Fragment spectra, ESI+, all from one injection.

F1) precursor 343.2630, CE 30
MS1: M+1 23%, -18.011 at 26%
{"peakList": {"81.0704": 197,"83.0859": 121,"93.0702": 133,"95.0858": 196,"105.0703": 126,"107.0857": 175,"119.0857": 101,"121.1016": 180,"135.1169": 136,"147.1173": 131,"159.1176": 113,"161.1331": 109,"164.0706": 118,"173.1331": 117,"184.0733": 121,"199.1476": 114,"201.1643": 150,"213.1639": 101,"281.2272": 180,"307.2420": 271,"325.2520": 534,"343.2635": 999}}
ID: Ion formula C23H35O2+; adduct and structure open. Estimated probability 1.00. Retention time: 12.5 min.
Peak formulas, by exact mass: 343.2635 = C23H35O2+ (precursor); 325.2520 = C23H33O+ (loss of H2O); 307.2420 = C23H31+ (loss of 2 H2O); 281.2272 = C21H29+ (loss of C2H6O2); 213.1639 = C16H21+; 201.1643 = C15H21+; 199.1476 = C15H19+; 173.1331 = C13H17+; 161.1331 = C12H17+; 159.1176 = C12H15+; 147.1173 = C11H15+; 135.1169 = C10H15+; 121.1016 = C9H13+; 119.0857 = C9H11+; 107.0857 = C8H11+; 105.0703 = C8H9+; 95.0858 = C7H11+; 93.0702 = C7H9+; 83.0859 = C6H11+; 81.0704 = C6H9+

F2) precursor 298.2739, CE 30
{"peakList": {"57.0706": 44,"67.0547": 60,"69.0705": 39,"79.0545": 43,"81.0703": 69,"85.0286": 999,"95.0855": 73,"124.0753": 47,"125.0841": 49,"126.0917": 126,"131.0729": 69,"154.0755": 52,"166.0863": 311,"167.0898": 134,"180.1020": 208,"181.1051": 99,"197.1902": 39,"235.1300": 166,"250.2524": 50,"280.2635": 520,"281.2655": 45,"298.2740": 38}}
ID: Likely formula C18H35NO2 ([M+H]+, ion C18H36NO2+). Estimated probability 0.93. Retention time: 12.5 min.
Peak formulas, by exact mass: 298.2740 = C18H36NO2+ (precursor); 280.2635 = C18H34NO+ (loss of H2O); 250.2524 = C17H32N+ (loss of CH4O2); 126.0917 = C7H12NO+; 124.0753 = C7H10NO+; 95.0855 = C7H11+; 85.0286 = C4H5O2+; 81.0703 = C6H9+; 79.0545 = C6H7+; 67.0547 = C5H7+; 57.0706 = C4H9+

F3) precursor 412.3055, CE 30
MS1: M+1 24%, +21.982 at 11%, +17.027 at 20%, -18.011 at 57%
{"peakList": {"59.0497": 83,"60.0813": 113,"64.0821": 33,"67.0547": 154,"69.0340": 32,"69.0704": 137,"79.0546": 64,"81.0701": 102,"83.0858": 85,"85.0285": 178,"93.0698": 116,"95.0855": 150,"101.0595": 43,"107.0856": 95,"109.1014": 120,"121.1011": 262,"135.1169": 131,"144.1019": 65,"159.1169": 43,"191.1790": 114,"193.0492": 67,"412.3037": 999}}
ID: [M+H]+ of CAR 16:2;O, C23H41NO5 (rule-based lipid annotation). Retention time: 12.5 min.
Peak formulas, by exact mass: 412.3037 = C23H42NO5+ (precursor); 193.0492 = C10H9O4+; 191.1790 = C14H23+; 159.1169 = C12H15+; 144.1019 = C7H14NO2+; 135.1169 = C10H15+; 121.1011 = C9H13+; 109.1014 = C8H13+; 107.0856 = C8H11+; 101.0595 = C5H9O2+; 95.0855 = C7H11+; 93.0698 = C7H9+; 85.0285 = C4H5O2+; 83.0858 = C6H11+; 81.0701 = C6H9+; 79.0546 = C6H7+; 69.0704 = C5H9+; 69.0340 = C4H5O+; 67.0547 = C5H7+; 60.0813 = C3H10N+; 59.0497 = C3H7O+

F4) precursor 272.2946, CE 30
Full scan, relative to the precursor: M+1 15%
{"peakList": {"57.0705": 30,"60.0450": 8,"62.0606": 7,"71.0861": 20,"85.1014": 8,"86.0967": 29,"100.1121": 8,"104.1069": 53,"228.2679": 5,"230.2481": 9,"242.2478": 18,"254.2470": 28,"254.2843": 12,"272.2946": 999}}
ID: Likely formula C17H37NO ([M+H]+, ion C17H38NO+). Class: Organonitrogen compounds. Estimated probability 0.85. Retention time: 12.5 min.
Peak formulas, by exact mass: 272.2946 = C17H38NO+ (precursor); 254.2843 = C17H36N+ (loss of H2O); 242.2478 = C15H32NO+ (loss of C2H6); 230.2481 = C14H32NO+ (loss of C3H6); 228.2679 = C15H34N+ (loss of C2H4O); 104.1069 = C5H14NO+; 100.1121 = C6H14N+; 86.0967 = C5H12N+; 85.1014 = C6H13+; 71.0861 = C5H11+; 62.0606 = C2H8NO+; 60.0450 = C2H6NO+; 57.0705 = C4H9+
Chance of each structure for C17H37NO [M+H]+: 2-[dodecyl(propyl)amino]ethanol, CCCCCCCCCCCCN(CCC)CCO: 38%; something else: 62%

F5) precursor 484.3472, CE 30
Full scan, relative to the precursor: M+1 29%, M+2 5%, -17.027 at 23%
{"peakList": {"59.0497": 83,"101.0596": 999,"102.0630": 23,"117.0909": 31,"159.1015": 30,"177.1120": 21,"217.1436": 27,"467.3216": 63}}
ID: Likely formula C23H46O9 ([M+NH4]+, ion C23H50NO9+). Estimated probability 0.97. Retention time: 12.5 min.
Peak formulas, by exact mass: 467.3216 = C23H47O9+ (loss of NH3); 101.0596 = C5H9O2+; 59.0497 = C3H7O+
Chance of each structure for C23H46O9 [M+NH4]+: CC(=O)OC(C)COC(C)COC(C)COC(C)COC(C)COC(C)COC(C)CO (in silico): 10%; CC(=O)OCC(C)OCC(C)OCC(C)OCC(C)OCC(C)OCC(C)OCC(C)O (in silico): 9%; something else: 81%

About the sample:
Instrument: Thermo Scientific Q Exactive Plus
Repository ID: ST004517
